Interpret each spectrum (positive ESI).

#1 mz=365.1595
mz=365.1578 int=100 precursor
mz=347.1488 int=40 C19H23O6+
mz=301.1434 int=38 C18H21O4+
mz=319.1541 int=32 C18H23O5+
mz=347.1858 int=30
mz=329.1380 int=29 C19H21O5+
mz=301.1797 int=29
mz=273.1488 int=25 C17H21O3+
mz=329.1747 int=24
mz=259.1331 int=23 C16H19O3+
mz=241.1228 int=22 C16H17O2+
mz=255.1378 int=22 C17H19O2+
mz=287.1277 int=20 C17H19O4+
mz=283.1328 int=20 C18H19O3+
mz=245.1171 int=18 C15H17O3+
mz=305.1387 int=18 C17H21O5+
mz=199.1117 int=17 C14H15O+
mz=269.1171 int=17 C17H17O3+
mz=171.1165 int=16 C13H15+
mz=319.1912 int=16
mz=213.1281 int=16 C15H17O+
mz=157.1015 int=16 C12H13+
mz=217.1226 int=15 C14H17O2+
mz=283.1693 int=15
mz=203.1064 int=15 C13H15O2+
mz=231.1381 int=14 C15H19O2+
mz=133.1012 int=14 C10H13+
mz=333.1333 int=14 C18H21O6+
Identity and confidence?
Composition C19H25O7+; not identified further. (p = 1.00). Retention 385 s.

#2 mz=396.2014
mz=361.1648 int=100 C20H25O6+
mz=379.1753 int=71 C20H27O7+
mz=315.1591 int=49 C19H23O4+
mz=343.1541 int=49 C20H23O5+
mz=333.1697 int=40 C19H25O5+
mz=297.1487 int=25 C19H21O3+
mz=255.1380 int=23 C17H19O2+
mz=301.1435 int=22 C18H21O4+
mz=361.1269 int=22
mz=379.1368 int=20
mz=269.1537 int=20 C18H21O2+
mz=319.1544 int=19 C18H23O5+
mz=283.1325 int=17 C18H19O3+
mz=315.1227 int=17 C18H19O5+
mz=333.1326 int=17 C18H21O6+
mz=347.1497 int=16 C19H23O6+
mz=396.2056 int=15 precursor
mz=325.1435 int=15 C20H21O4+
mz=287.1322 int=14
mz=241.1225 int=13
mz=287.1640 int=13 C18H23O3+
mz=273.1483 int=13 C17H21O3+
mz=271.1693 int=13 C18H23O2+
mz=378.1534 int=12
mz=329.1389 int=11 C19H21O5+
mz=215.1073 int=11 C14H15O2+
mz=305.1379 int=11 C17H21O5+
mz=361.2014 int=11
Best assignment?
Ion C20H30NO7+, likely [M+NH4]+ of C20H26O7; structure open. (p = 0.97). Retention 380 s.

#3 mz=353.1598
mz=353.1580 int=100 precursor
mz=335.1483 int=80 C18H23O6+
mz=289.1435 int=66 C17H21O4+
mz=317.1381 int=58 C18H21O5+
mz=229.1225 int=55 C15H17O2+
mz=275.1278 int=48 C16H19O4+
mz=307.1544 int=46 C17H23O5+
mz=336.1496 int=45
mz=317.1749 int=41
mz=247.1320 int=38
mz=215.1071 int=38 C14H15O2+
mz=335.1857 int=36
mz=293.1387 int=35 C16H21O5+
mz=243.1383 int=35 C16H19O2+
mz=159.1170 int=34 C12H15+
mz=233.1165 int=33 C14H17O3+
mz=271.1332 int=33 C17H19O3+
mz=257.1172 int=33 C16H17O3+
mz=119.0854 int=30 C9H11+
mz=321.1336 int=30 C17H21O6+
mz=187.1116 int=30 C13H15O+
mz=201.1275 int=29 C14H17O+
mz=271.1682 int=29
mz=289.1790 int=29
mz=173.0963 int=28 C12H13O+
mz=261.1481 int=28 C16H21O3+
mz=109.0647 int=27 C7H9O+
mz=205.1223 int=27 C13H17O2+
Best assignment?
Ion C18H25O7+, likely [M+H]+ of C18H24O7; structure open. (p = 0.94). Retention 386 s.

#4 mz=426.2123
mz=391.1753 int=100 C21H27O7+
mz=345.1701 int=58 C20H25O5+
mz=373.1644 int=58 C21H25O6+
mz=409.1911 int=53
mz=327.1591 int=42 C20H23O4+
mz=363.1824 int=36
mz=391.1360 int=34
mz=331.1541 int=33 C19H23O5+
mz=285.1484 int=29 C18H21O3+
mz=363.1405 int=28
mz=359.1503 int=28
mz=299.1639 int=27 C19H23O3+
mz=377.1611 int=27
mz=355.1540 int=26 C21H23O5+
mz=313.1436 int=25 C19H21O4+
mz=409.1461 int=22
mz=299.1273 int=20 C18H19O4+
mz=385.1635 int=20
mz=349.1656 int=20 C19H25O6+
mz=243.1386 int=20 C16H19O2+
mz=345.1322 int=20
mz=267.1379 int=19 C18H19O2+
mz=215.1277 int=19 C11H19O4+
mz=373.2025 int=18
mz=303.1588 int=18 C18H23O4+
mz=161.0962 int=17 C11H13O+
mz=317.1736 int=17
mz=271.1336 int=17
Best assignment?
Ion C21H32NO8+, likely [M+NH4]+ of C21H28O8; structure open. (p = 0.96). Retention 380 s.

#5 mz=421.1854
mz=421.1865 int=100 precursor
mz=403.1764 int=32 C22H27O7+
mz=357.1692 int=25 C21H25O5+
mz=375.1805 int=15 C21H27O6+
mz=297.1481 int=15 C19H21O3+
mz=385.1627 int=15
mz=339.1590 int=15 C21H23O4+
mz=343.1544 int=13 C20H23O5+
mz=329.1750 int=13 C20H25O4+
mz=119.0862 int=13 C9H11+
mz=389.1615 int=13
mz=311.1643 int=12 C20H23O3+
mz=255.1381 int=11 C17H19O2+
mz=315.1590 int=11 C19H23O4+
mz=301.1431 int=11 C18H21O4+
mz=269.1530 int=10 C18H21O2+
mz=135.0807 int=10 C9H11O+
mz=107.0856 int=10 C8H11+
mz=325.1435 int=10 C20H21O4+
mz=81.0701 int=10 C6H9+
mz=359.1844 int=9 C21H27O5+
mz=183.1169 int=9 C14H15+
mz=403.1347 int=9
mz=189.0907 int=9 C12H13O2+
mz=95.0854 int=9 C7H11+
mz=199.1121 int=9 C14H15O+
mz=123.0805 int=9
mz=367.1537 int=9 C22H23O5+
Annotation?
Ion C22H29O8+, likely [M+H]+ of C22H28O8; structure open. (p = 0.83). Retention 384 s.

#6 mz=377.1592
mz=377.1578 int=100 precursor
mz=359.1482 int=22 C20H23O6+
mz=313.1435 int=16 C19H21O4+
mz=331.1538 int=15 C19H23O5+
mz=271.0966 int=12 C16H15O4+
mz=359.1866 int=11
mz=285.1486 int=11 C18H21O3+
mz=267.1381 int=9 C18H19O2+
mz=225.1278 int=9 C16H17O+
mz=341.1411 int=9
mz=341.1728 int=8
mz=271.1328 int=8 C17H19O3+
mz=243.1383 int=8 C16H19O2+
mz=253.1228 int=7 C17H17O2+
mz=211.1128 int=7 C15H15O+
mz=299.1278 int=7 C18H19O4+
mz=215.1066 int=7 C14H15O2+
mz=295.1337 int=7 C19H19O3+
mz=313.1800 int=6
mz=315.1589 int=6 C19H23O4+
mz=183.1173 int=6 C14H15+
mz=271.1666 int=6
mz=95.0853 int=6 C7H11+
mz=185.1321 int=6 C14H17+
mz=269.1538 int=6 C18H21O2+
mz=171.1171 int=6 C13H15+
mz=185.0961 int=6 C13H13O+
mz=161.0964 int=6 C11H13O+
What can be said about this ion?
Composition C20H25O7+; not identified further. (p = 1.00). Retention 381 s.

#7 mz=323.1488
mz=323.1474 int=100 precursor
mz=305.1380 int=56 C17H21O5+
mz=277.1434 int=36 C16H21O4+
mz=259.1329 int=34 C16H19O3+
mz=305.1746 int=31
mz=287.1280 int=30 C17H19O4+
mz=217.1224 int=30 C14H17O2+
mz=259.1691 int=27
mz=245.1174 int=25 C15H17O3+
mz=287.1641 int=24
mz=171.1170 int=22 C13H15+
mz=231.1378 int=22 C15H19O2+
mz=213.1273 int=21 C15H17O+
mz=203.1062 int=19 C13H15O2+
mz=199.1116 int=19 C14H15O+
mz=263.1266 int=18
mz=159.1169 int=18 C12H15+
mz=161.0960 int=17 C11H13O+
mz=95.0857 int=17 C7H11+
mz=189.1273 int=17 C13H17O+
mz=145.1012 int=17 C11H13+
mz=175.1119 int=16 C12H15O+
mz=133.1012 int=16 C10H13+
mz=157.1013 int=16 C12H13+
mz=189.0908 int=15 C12H13O2+
mz=231.1016 int=15 C14H15O3+
mz=185.1324 int=15 C14H17+
mz=227.1068 int=15 C15H15O2+
Annotation?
Ion C17H23O6+, likely [M+H]+ of C17H22O6; structure open. (p = 0.78). Retention 384 s.

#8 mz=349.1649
mz=349.1647 int=100 precursor
mz=331.1539 int=58 C19H23O5+
mz=285.1486 int=47 C18H21O3+
mz=303.1591 int=36 C18H23O4+
mz=313.1434 int=26 C19H21O4+
mz=257.1535 int=26 C17H21O2+
mz=243.1380 int=26 C16H19O2+
mz=331.1912 int=20
mz=271.1332 int=17 C17H19O3+
mz=157.1012 int=17 C12H13+
mz=225.1273 int=16 C16H17O+
mz=229.1227 int=16 C15H17O2+
mz=239.1437 int=16 C17H19O+
mz=201.1272 int=15 C14H17O+
mz=197.1325 int=15 C15H17+
mz=215.1069 int=14 C14H15O2+
mz=159.1172 int=14 C12H15+
mz=171.1167 int=14 C13H15+
mz=289.1440 int=14 C17H21O4+
mz=267.1380 int=13 C18H19O2+
mz=173.0961 int=13 C12H13O+
mz=257.1171 int=13 C16H17O3+
mz=199.1117 int=12 C14H15O+
mz=201.0915 int=12 C13H13O2+
mz=215.1431 int=12 C15H19O+
mz=145.1012 int=12 C11H13+
mz=133.1010 int=12 C10H13+
mz=169.1013 int=12 C13H13+
What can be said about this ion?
Composition C19H25O6+; not identified further. (p = 1.00). Retention 384 s.

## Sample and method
Source given for the study: environmental samples
MS platform: Q Exactive
Study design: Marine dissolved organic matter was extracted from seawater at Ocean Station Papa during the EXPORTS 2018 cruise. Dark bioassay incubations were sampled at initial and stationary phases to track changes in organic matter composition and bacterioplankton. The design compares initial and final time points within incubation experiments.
Sample: extract: PPL solid-phase extraction, methanol eluate; material: seawater dissolved organic matter extract
Project: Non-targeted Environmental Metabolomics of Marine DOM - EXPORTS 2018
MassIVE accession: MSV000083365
